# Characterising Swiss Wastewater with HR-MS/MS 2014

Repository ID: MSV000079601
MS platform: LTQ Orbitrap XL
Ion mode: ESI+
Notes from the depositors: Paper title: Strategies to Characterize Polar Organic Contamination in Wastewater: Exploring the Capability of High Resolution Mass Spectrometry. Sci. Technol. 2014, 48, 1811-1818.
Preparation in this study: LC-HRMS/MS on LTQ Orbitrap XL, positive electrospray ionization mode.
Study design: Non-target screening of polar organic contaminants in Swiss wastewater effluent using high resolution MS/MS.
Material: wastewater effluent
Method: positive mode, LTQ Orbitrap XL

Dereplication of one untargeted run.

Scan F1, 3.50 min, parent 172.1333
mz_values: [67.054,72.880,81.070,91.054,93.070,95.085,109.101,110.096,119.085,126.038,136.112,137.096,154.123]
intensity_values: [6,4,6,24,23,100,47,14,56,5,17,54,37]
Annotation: Neutral formula C9H17NO2 ([M+H]+); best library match gabapentin, SMILES NCC1(CC(=O)O)CCCCC1.
Peak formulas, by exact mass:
154.123 C9H16NO+
137.096 C9H13O+
136.112 C9H14N+
119.085 C9H11+
110.096 C7H12N+
109.101 C8H13+
95.085 C7H11+
93.070 C7H9+
91.054 C7H7+
81.070 C6H9+

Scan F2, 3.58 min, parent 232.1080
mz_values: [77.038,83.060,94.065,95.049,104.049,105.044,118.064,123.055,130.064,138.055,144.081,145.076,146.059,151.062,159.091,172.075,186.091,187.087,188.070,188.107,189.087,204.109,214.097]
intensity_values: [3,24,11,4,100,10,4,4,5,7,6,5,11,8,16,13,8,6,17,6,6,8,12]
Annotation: [M+H]+ of C12H13N3O2. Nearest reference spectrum 4-Formylaminoantipyrine, O=CNc1c(C)n(C)n(-c2ccccc2)c1=O; the fit is partial, so an isomer is as likely.
Peak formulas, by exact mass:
214.097 C12H12N3O+
187.087 C11H11N2O+
159.091 C10H11N2+
146.059 C9H8NO+
145.076 C9H9N2+
105.044 C6H5N2+
104.049 C7H6N+
94.065 C6H8N+
83.060 C4H7N2+
77.038 C6H5+

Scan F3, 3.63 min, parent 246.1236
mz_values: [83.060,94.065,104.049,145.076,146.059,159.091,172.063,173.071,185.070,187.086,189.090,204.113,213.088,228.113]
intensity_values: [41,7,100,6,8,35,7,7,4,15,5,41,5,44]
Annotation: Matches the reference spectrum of 4-Acetamidoantipyrine. Formula C13H15N3O2, ion [M+H]+, structure CC(=O)Nc1c(C)n(C)n(-c2ccccc2)c1=O. Stereochemistry is not determined.
Peak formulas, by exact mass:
228.113 C13H14N3O+
204.113 C11H14N3O+
189.090 C12H13O2+
187.086 C11H11N2O+ (*c1c(C)n(C)n(-c2ccccc2)c1=O)
185.070 C11H9N2O+
173.071 C10H9N2O+
159.091 C10H11N2+
146.059 C9H8NO+
145.076 C9H9N2+
104.049 C7H6N+
94.065 C6H8N+
83.060 C4H7N2+

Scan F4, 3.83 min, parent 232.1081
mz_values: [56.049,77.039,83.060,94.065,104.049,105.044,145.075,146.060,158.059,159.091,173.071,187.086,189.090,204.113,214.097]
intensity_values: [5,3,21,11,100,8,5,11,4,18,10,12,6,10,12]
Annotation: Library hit: 4-Formylaminoantipyrine; C12H13N3O2; [M+H]+; Cc1c(NC=O)c(=O)n(-c2ccccc2)n1C.
Peak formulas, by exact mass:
214.097 C12H12N3O+
204.113 C11H14N3O+
187.086 C11H11N2O+
159.091 C10H11N2+
146.060 C9H8NO+
145.075 C9H9N2+
105.044 C6H5N2+
104.049 C7H6N+
94.065 C6H8N+
83.060 C4H7N2+
77.039 C6H5+ phenyl

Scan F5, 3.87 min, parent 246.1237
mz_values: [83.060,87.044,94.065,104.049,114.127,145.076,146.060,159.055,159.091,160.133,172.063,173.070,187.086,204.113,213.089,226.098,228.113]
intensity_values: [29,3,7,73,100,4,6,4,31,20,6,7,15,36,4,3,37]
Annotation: Formula only (level 4): C13H15N3O2, [M+H]+.
Peak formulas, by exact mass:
228.113 C13H14N3O+
204.113 C11H14N3O+
187.086 C11H11N2O+
173.070 C10H9N2O+
159.091 C10H11N2+
146.060 C9H8NO+
104.049 C7H6N+
94.065 C6H8N+
83.060 C4H7N2+

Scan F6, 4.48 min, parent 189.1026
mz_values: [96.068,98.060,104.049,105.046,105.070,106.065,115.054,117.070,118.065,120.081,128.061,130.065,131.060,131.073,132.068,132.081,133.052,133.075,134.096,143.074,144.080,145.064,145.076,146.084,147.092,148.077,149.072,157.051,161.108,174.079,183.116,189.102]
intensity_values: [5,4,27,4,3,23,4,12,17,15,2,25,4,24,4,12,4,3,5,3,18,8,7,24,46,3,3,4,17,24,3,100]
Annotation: Tentative: Antipyrine (C11H12N2O, [M+H]+), Cc1cc(=O)n(-c2ccccc2)n1C, or a close isomer.
Peak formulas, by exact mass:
189.102 C11H13N2O+ precursor
174.079 C10H10N2O+•
161.108 C10H13N2+
147.092 C9H11N2+
146.084 C9H10N2+•
145.064 C10H9O+
144.080 C10H10N+
132.081 C9H10N+
131.073 C9H9N+•
130.065 C9H8N+
120.081 C8H10N+
118.065 C8H8N+
117.070 C9H9+
106.065 C7H8N+
104.049 C7H6N+
98.060 C5H8NO+

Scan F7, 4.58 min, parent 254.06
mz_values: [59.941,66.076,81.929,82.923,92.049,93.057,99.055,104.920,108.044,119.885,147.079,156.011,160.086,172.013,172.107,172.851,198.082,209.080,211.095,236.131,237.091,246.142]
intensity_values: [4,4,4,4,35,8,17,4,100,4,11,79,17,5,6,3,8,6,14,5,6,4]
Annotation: Formula only (level 4): C10H11N3O3S, [M+H]+.
Peak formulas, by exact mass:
160.086 C9H10N3+
156.011 C6H6NO2S+
147.079 C8H9N3+•
108.044 C6H6NO+
99.055 C4H7N2O+
92.049 C6H6N+

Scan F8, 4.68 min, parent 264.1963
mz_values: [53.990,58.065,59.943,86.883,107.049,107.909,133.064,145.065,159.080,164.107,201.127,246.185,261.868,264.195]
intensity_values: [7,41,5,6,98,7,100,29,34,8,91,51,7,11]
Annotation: C16H25NO2, [M+H]+: Desvenlafaxine or an isomer (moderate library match). CN(C)CC(c1ccc(O)cc1)C1(O)CCCCC1.
Peak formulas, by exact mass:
264.195 C16H26NO2+ precursor
246.185 C16H24NO+
201.127 C14H17O+
164.107 C10H14NO+
145.065 C10H9O+
133.064 C9H9O+
107.049 C7H7O+
58.065 C3H8N+
